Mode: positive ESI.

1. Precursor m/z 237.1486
Dominant [over 50%]: [177.127 [C12H17O+ loss of C2H4O2]; 179.107 [C11H15O2+ loss of C3H6O]; 195.138 [C12H19O2+ loss of C2H2O]; 237.149 [precursor]]
Intermediate [10 to 50%]: [83.049 [C5H7O+]; 83.086 [C6H11+]; 107.086 [C8H11+]; 109.101 [C8H13+]; 111.044 [C6H7O2+]; 121.101 [C9H13+]; 137.096 [C9H13O+]; 149.133 [C11H17+ loss of C3H4O3]; 159.117 [C12H15+ loss of C2H6O3]; 161.096 [C11H13O+ loss of C3H8O2]; 173.133 [C13H17+ loss of CH2O2 + H2O]; 177.091 [C11H13O2+ loss of C3H8O]; 191.143 [C13H19O+ loss of CH2O2]; 219.138 [C14H19O2+ loss of H2O]]
Assignment: Ion C14H21O3+, likely [M+H]+ of C14H20O3; structure open. Eluted at 8.2 min.

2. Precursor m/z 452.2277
Dominant [over 50%]: [138.128]
Intermediate [10 to 50%]: [290.248 [C19H32NO+]; 357.170 [C21H25O5+ loss of C2H9NO3]; 389.197; 403.175 [C22H27O7+ loss of CH7NO]; 417.186; 435.203 [C23H31O8+ loss of NH3]]
Minor [up to 10%]: [107.086 [C8H11+]; 288.233 [C19H30NO+]; 297.149; 311.165 [C20H23O3+]; 325.143 [C20H21O4+]; 339.159 [C21H23O4+]; 371.186 [C22H27O5+ loss of CH7NO3]; 375.182 [C21H27O6+ loss of C2H7NO2]; 385.164 [C22H25O6+ loss of CH9NO2]; 399.175; 417.231]
Assignment: The ion is C23H34NO8+. Eluted at 7.9 min.

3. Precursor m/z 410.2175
Dominant [over 50%]: [315.159 [C19H23O4+ loss of C2H9NO3]; 343.154 [C20H23O5+ loss of CH9NO2]; 347.185 [C20H27O5+ loss of CH5NO2]; 361.165 [C20H25O6+ loss of CH7NO]; 375.180 [C21H27O6+ loss of H2O + NH3]; 393.191 [C21H29O7+ loss of NH3]]
Intermediate [10 to 50%]: [171.117 [C13H15+]; 229.122 [C15H17O2+]; 255.138; 269.154 [C18H21O2+]; 283.133 [C18H19O3+]; 287.164 [C18H23O3+]; 297.148 [C19H21O3+]; 301.144 [C18H21O4+]; 329.175 [C20H25O4+ loss of CH7NO3]; 333.170 [C19H25O5+ loss of C2H7NO2]; 357.169 [C21H25O5+ loss of 2 H2O + NH3]; 375.218]
Assignment: Ion C21H32NO7+, likely [M+NH4]+ of C21H28O7; structure open. Eluted at 8.2 min.

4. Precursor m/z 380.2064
Dominant [over 50%]: [345.170 [C20H25O5+ loss of H2O + NH3]; 363.181 [C20H27O6+ loss of NH3]]
Intermediate [10 to 50%]: [225.128; 239.144 [C17H19O+]; 243.138 [C16H19O2+]; 257.154 [C17H21O2+]; 267.138 [C18H19O2+]; 271.133 [C17H19O3+]; 271.169 [C18H23O2+]; 285.149 [C18H21O3+ loss of C2H9NO3]; 299.164 [C19H23O3+ loss of CH7NO3]; 303.159 [C18H23O4+ loss of C2H7NO2]; 313.143 [C19H21O4+ loss of CH9NO2]; 317.175 [C19H25O4+ loss of CH5NO2]; 327.159 [C20H23O4+ loss of 2 H2O + NH3]; 331.154 [C19H23O5+ loss of CH7NO]; 345.207; 380.212]
Assignment: Ion C20H30NO6+, likely [M+NH4]+ of C20H26O6; structure open. Eluted at 7.9 min.

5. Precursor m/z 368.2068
Dominant [over 50%]: [116.071; 122.097; 155.107 [C9H15O2+]; 182.118 [C10H16NO2+]; 192.102 [C11H14NO2+]; 224.128 [C12H18NO3+]; 273.149 [C17H21O3+ loss of C2H9NO3]; 319.154 [C18H23O5+ loss of CH7NO]; 333.170 [C19H25O5+ loss of H2O + NH3]; 350.240; 351.180 [C19H27O6+ loss of NH3]]
Intermediate [10 to 50%]: [81.070 [C6H9+]; 109.065 [C7H9O+]; 150.091 [C9H12NO+]; 164.107 [C10H14NO+]; 287.164 [C18H23O3+ loss of CH7NO3]; 301.143 [C18H21O4+ loss of CH9NO2]; 305.175 [C18H25O4+ loss of CH5NO2]]
Assignment: The ion is C19H30NO6+. Eluted at 8.1 min.

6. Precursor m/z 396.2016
Dominant [over 50%]: [185.154 [C11H21O2+]; 301.144 [C18H21O4+ loss of C2H9NO3]; 333.170 [C19H25O5+ loss of CH5NO2]; 347.149 [C19H23O6+ loss of CH7NO]; 358.302; 361.164 [C20H25O6+ loss of H2O + NH3]; 361.202; 379.175 [C20H27O7+ loss of NH3]]
Intermediate [10 to 50%]: [273.149 [C17H21O3+]; 283.133 [C18H19O3+]; 283.170 [C19H23O2+]; 315.159 [C19H23O4+ loss of CH7NO3]; 319.154 [C18H23O5+ loss of C2H7NO2]; 329.138 [C19H21O5+ loss of CH9NO2]; 329.175; 343.191; 347.186; 379.213]
Assignment: Ion C20H30NO7+, likely [M+NH4]+ of C20H26O7; structure open. Eluted at 7.9 min.

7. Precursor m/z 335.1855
Dominant [over 50%]: [97.028 [C5H5O2+]; 233.117 [C14H17O3+]; 317.174 [C19H25O4+ loss of H2O]; 335.185 [precursor]]
Intermediate [10 to 50%]: [95.086 [C7H11+]; 123.080 [C8H11O+]; 133.101 [C10H13+]; 171.117 [C13H15+]; 187.112 [C13H15O+]; 205.122 [C13H17O2+]; 243.138 [C16H19O2+ loss of C3H8O3]; 257.154 [C17H21O2+ loss of C2H6O3]; 285.148 [C18H21O3+ loss of CH6O2]; 289.180 [C18H25O3+ loss of CH2O2]; 303.159 [C18H23O4+ loss of CH4O]; 316.227; 316.729; 317.212]
Assignment: The ion is C19H27O5+. Eluted at 7.9 min.

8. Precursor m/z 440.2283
Dominant [over 50%]: [198.222 [C13H28N+]; 327.160 [C20H23O4+]; 345.171 [C20H25O5+ loss of C2H9NO3]; 373.165 [C21H25O6+ loss of CH9NO2]; 391.176 [C21H27O7+ loss of CH7NO]; 405.190 [C22H29O7+ loss of H2O + NH3]; 423.204]
Intermediate [10 to 50%]: [85.065 [C5H9O+]; 93.070 [C7H9+]; 101.060 [C5H9O2+]; 285.149; 299.165 [C19H23O3+]; 313.144 [C19H21O4+]; 355.154 [C21H23O5+ loss of CH11NO3]; 359.186 [C21H27O5+ loss of CH7NO3]; 363.182 [C20H27O6+ loss of C2H7NO2]; 377.199; 387.178]
Assignment: The ion is C22H34NO8+. Eluted at 8.0 min.

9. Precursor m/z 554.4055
Dominant [over 50%]: [554.406 [precursor]]
Intermediate [10 to 50%]: [93.070 [C7H9+]; 95.049 [C6H7O+]; 95.086 [C7H11+]; 105.070 [C8H9+]; 107.086 [C8H11+]; 109.065 [C7H9O+]; 109.101 [C8H13+]; 119.085 [C9H11+]; 121.065 [C8H9O+]; 121.101 [C9H13+]; 123.081 [C8H11O+]; 133.101 [C10H13+]; 135.081 [C9H11O+]; 145.102 [C11H13+]; 147.117 [C11H15+]; 149.097 [C10H13O+]; 189.091 [C12H13O2+]]
Assignment: Ion formula probably C31H56NO7+. Eluted at 8.1 min.

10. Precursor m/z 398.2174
Dominant [over 50%]: [219.057; 285.149 [C18H21O3+]; 303.159 [C18H23O4+ loss of C2H9NO3]; 317.175 [C19H25O4+ loss of CH7NO3]; 331.154 [C19H23O5+ loss of CH9NO2]; 349.165 [C19H25O6+ loss of CH7NO]; 363.180 [C20H27O6+ loss of H2O + NH3]; 381.191 [C20H29O7+ loss of NH3]]
Intermediate [10 to 50%]: [211.113 [C15H15O+]; 243.138; 251.144 [C18H19O+]; 257.153 [C17H21O2+]; 289.144 [C17H21O4+]; 321.170 [C18H25O5+ loss of C2H7NO2]; 331.191; 335.185 [C19H27O5+ loss of CH5NO2]; 345.169 [C20H25O5+ loss of 2 H2O + NH3]; 363.218]
Assignment: Ion C20H32NO7+, likely [M+NH4]+ of C20H28O7; structure open. Eluted at 8.0 min.

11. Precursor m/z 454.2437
Dominant [over 50%]: [138.128]
Intermediate [10 to 50%]: [107.086 [C8H11+]; 121.101 [C9H13+]; 229.123 [C15H17O2+]; 290.248 [C19H32NO+]; 299.164; 327.159 [C20H23O4+]; 341.175 [C21H25O4+]; 359.148; 359.186 [C21H27O5+ loss of C2H9NO3]; 369.169 [C22H25O5+ loss of CH11NO3]; 373.202 [C22H29O5+ loss of CH7NO3]; 387.183; 401.196 [C23H29O6+ loss of 2 H2O + NH3]; 405.153; 405.200; 419.164; 419.211]
Assignment: The ion is C23H36NO8+. Class: Prenol lipids. Eluted at 7.9 min.

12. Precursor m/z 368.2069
Dominant [over 50%]: [305.175 [C18H25O4+ loss of CH5NO2]; 319.154 [C18H23O5+ loss of CH7NO]; 333.170 [C19H25O5+ loss of H2O + NH3]; 351.180 [C19H27O6+ loss of NH3]]
Intermediate [10 to 50%]: [231.138 [C15H19O2+]; 245.154 [C16H21O2+]; 255.138 [C17H19O2+]; 259.169 [C17H23O2+]; 273.148 [C17H21O3+ loss of C2H9NO3]; 275.128 [C16H19O4+ loss of C3H11NO2]; 287.164 [C18H23O3+ loss of CH7NO3]; 291.159 [C17H23O4+ loss of C2H7NO2]; 301.144 [C18H21O4+ loss of CH9NO2]; 305.138 [C17H21O5+ loss of C2H9NO]; 315.159 [C19H23O4+ loss of 2 H2O + NH3]; 333.206; 350.240; 351.143]
Assignment: Ion C19H30NO6+, likely [M+NH4]+ of C19H26O6; structure open. Eluted at 8.0 min.

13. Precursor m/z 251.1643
Dominant [over 50%]: [251.164 [precursor]]
Intermediate [10 to 50%]: [147.117 [C11H15+]; 157.101 [C12H13+ loss of C3H10O3]; 175.112 [C12H15O+ loss of C3H8O2]; 197.133 [C15H17+ loss of 3 H2O]; 205.159 [C14H21O+ loss of CH2O2]; 215.143 [C15H19O+ loss of 2 H2O]; 233.154 [C15H21O2+ loss of H2O]]
Minor [up to 10%]: [105.070 [C8H9+]; 133.101 [C10H13+]; 145.101 [C11H13+]; 163.112 [C11H15O+ loss of C4H8O2]; 173.096 [C12H13O+ loss of C3H10O2]; 173.133 [C13H17+ loss of C2H6O3]; 187.148 [C14H19+ loss of CH2O2 + H2O]; 191.107 [C12H15O2+ loss of C3H8O]; 191.143 [C13H19O+ loss of C2H4O2]; 219.102]
Assignment: The ion is C15H23O3+. Eluted at 8.1 min.

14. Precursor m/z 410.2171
Dominant [over 50%]: [213.185 [C13H25O2+]; 297.149 [C19H21O3+]; 315.159 [C19H23O4+ loss of C2H9NO3]; 343.154 [C20H23O5+ loss of CH9NO2]; 347.185 [C20H27O5+ loss of CH5NO2]; 357.169 [C21H25O5+ loss of 2 H2O + NH3]; 361.165 [C20H25O6+ loss of CH7NO]; 375.180 [C21H27O6+ loss of H2O + NH3]; 393.191 [C21H29O7+ loss of NH3]]
Intermediate [10 to 50%]: [163.148 [C12H19+]; 181.159 [C12H21O+]; 255.138; 269.153 [C18H21O2+]; 283.133 [C18H19O3+]; 301.144 [C18H21O4+]; 329.175 [C20H25O4+ loss of CH7NO3]; 333.170 [C19H25O5+ loss of C2H7NO2]; 375.218]
Assignment: Ion C21H32NO7+, likely [M+NH4]+ of C21H28O7; structure open. Eluted at 8.0 min.

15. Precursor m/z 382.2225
Dominant [over 50%]: [347.185 [C20H27O5+ loss of H2O + NH3]; 365.196 [C20H29O6+ loss of NH3]]
Intermediate [10 to 50%]: [245.117; 259.133; 269.153 [C18H21O2+]; 287.128 [C17H19O4+ loss of C3H13NO2]; 287.164 [C18H23O3+ loss of C2H9NO3]; 301.180 [C19H25O3+ loss of CH7NO3]; 305.139 [C17H21O5+ loss of C3H11NO]; 305.175 [C18H25O4+ loss of C2H7NO2]; 315.159 [C19H23O4+ loss of CH9NO2]; 319.154 [C18H23O5+ loss of C2H9NO]; 319.191 [C19H27O4+ loss of CH5NO2]; 329.175 [C20H25O4+ loss of 2 H2O + NH3]; 333.133; 333.170 [C19H25O5+ loss of CH7NO]; 347.148; 365.158]
Assignment: Ion C20H32NO6+, likely [M+NH4]+ of C20H28O6; structure open. Eluted at 8.0 min.

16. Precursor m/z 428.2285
Dominant [over 50%]: [273.149; 283.133 [C18H19O3+]; 301.144 [C18H21O4+]; 315.159 [C19H23O4+]; 333.170 [C19H25O5+ loss of C2H9NO3]; 361.165 [C20H25O6+ loss of CH9NO2]; 379.175 [C20H27O7+ loss of CH7NO]; 393.191 [C21H29O7+ loss of H2O + NH3]]
Intermediate [10 to 50%]: [107.086 [C8H11+]; 213.127 [C15H17O+]; 241.123; 255.139; 287.164 [C18H23O3+]; 319.154 [C18H23O5+]; 343.154 [C20H23O5+ loss of CH11NO3]; 347.186 [C20H27O5+ loss of CH7NO3]; 379.136; 411.207]
Assignment: Ion C21H34NO8+, likely [M+NH4]+ of C21H30O8; structure open. Eluted at 8.2 min.

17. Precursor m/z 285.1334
Dominant [over 50%]: [179.070 [C10H11O3+]; 225.112 [C12H17O4+ loss of C2H4O2]; 253.107 [C13H17O5+ loss of CH4O]]
Intermediate [10 to 50%]: [105.070 [C8H9+]; 147.081 [C10H11O+]; 149.096 [C10H13O+]; 151.076 [C9H11O2+]; 165.091 [C10H13O2+]; 193.086 [C11H13O3+ loss of C3H8O3]; 221.081 [C12H13O4+ loss of C2H8O2]; 239.091 [C12H15O5+ loss of C2H6O]]
Minor [up to 10%]: [107.086 [C8H11+]; 119.086 [C9H11+]; 123.081 [C8H11O+]; 135.081 [C9H11O+]; 175.076 [C11H11O2+]; 177.091 [C11H13O2+]; 207.101 [C12H15O3+ loss of C2H6O3]]
Assignment: Ion C14H21O6+, likely [M+H]+ of C14H20O6; structure open. Eluted at 8.0 min.

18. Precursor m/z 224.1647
Dominant [over 50%]: [206.154 [C13H20NO+ loss of H2O]; 224.165 [precursor]]
Intermediate [10 to 50%]: [164.107 [C10H14NO+ loss of C3H8O]]
Minor [up to 10%]: [138.091 [C8H12NO+ loss of C5H10O]; 150.091; 152.107 [C9H14NO+ loss of C4H8O]; 163.099; 178.123 [C11H16NO+ loss of C2H6O]]
Assignment: Ion C13H22NO2+, likely [M+H]+ of C13H21NO2; structure open. Eluted at 8.1 min.

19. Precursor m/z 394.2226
Dominant [over 50%]: [345.170 [C20H25O5+ loss of CH7NO]; 359.186 [C21H27O5+ loss of H2O + NH3]; 377.197 [C21H29O6+ loss of NH3]]
Intermediate [10 to 50%]: [257.154 [C17H21O2+]; 271.169 [C18H23O2+]; 281.154 [C19H21O2+]; 285.149 [C18H21O3+]; 299.164 [C19H23O3+ loss of C2H9NO3]; 309.150; 313.180 [C20H25O3+ loss of CH7NO3]; 317.138 [C18H21O5+ loss of C3H11NO]; 317.175 [C19H25O4+ loss of C2H7NO2]; 327.159 [C20H23O4+ loss of CH9NO2]; 331.154 [C19H23O5+ loss of C2H9NO]; 331.191 [C20H27O4+ loss of CH5NO2]; 341.175 [C21H25O4+ loss of 2 H2O + NH3]; 345.133; 377.158]
Assignment: Ion C21H32NO6+, likely [M+NH4]+ of C21H28O6; structure open. Eluted at 8.2 min.

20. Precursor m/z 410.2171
Dominant [over 50%]: [315.159 [C19H23O4+ loss of C2H9NO3]; 343.154 [C20H23O5+ loss of CH9NO2]; 361.165 [C20H25O6+ loss of CH7NO]; 375.180 [C21H27O6+ loss of H2O + NH3]; 393.191 [C21H29O7+ loss of NH3]]
Intermediate [10 to 50%]: [153.091 [C9H13O2+]; 229.122 [C15H17O2+]; 255.138; 269.154 [C18H21O2+]; 273.149 [C17H21O3+]; 283.134 [C18H19O3+]; 287.164 [C18H23O3+]; 297.149 [C19H21O3+]; 301.144 [C18H21O4+]; 329.175 [C20H25O4+ loss of CH7NO3]; 333.170 [C19H25O5+ loss of C2H7NO2]; 347.186 [C20H27O5+ loss of CH5NO2]; 357.169 [C21H25O5+ loss of 2 H2O + NH3]]
Assignment: Ion C21H32NO7+, likely [M+NH4]+ of C21H28O7; structure open. Eluted at 7.9 min.

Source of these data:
Source given for the study: Ocean Environmental Samples
Mass spectrometer: Q Exactive
This injection: method: Q Exactive LC-MS
Study: 220420 PlumesBlooms EnvMetabOrbi
Tags: Ocean
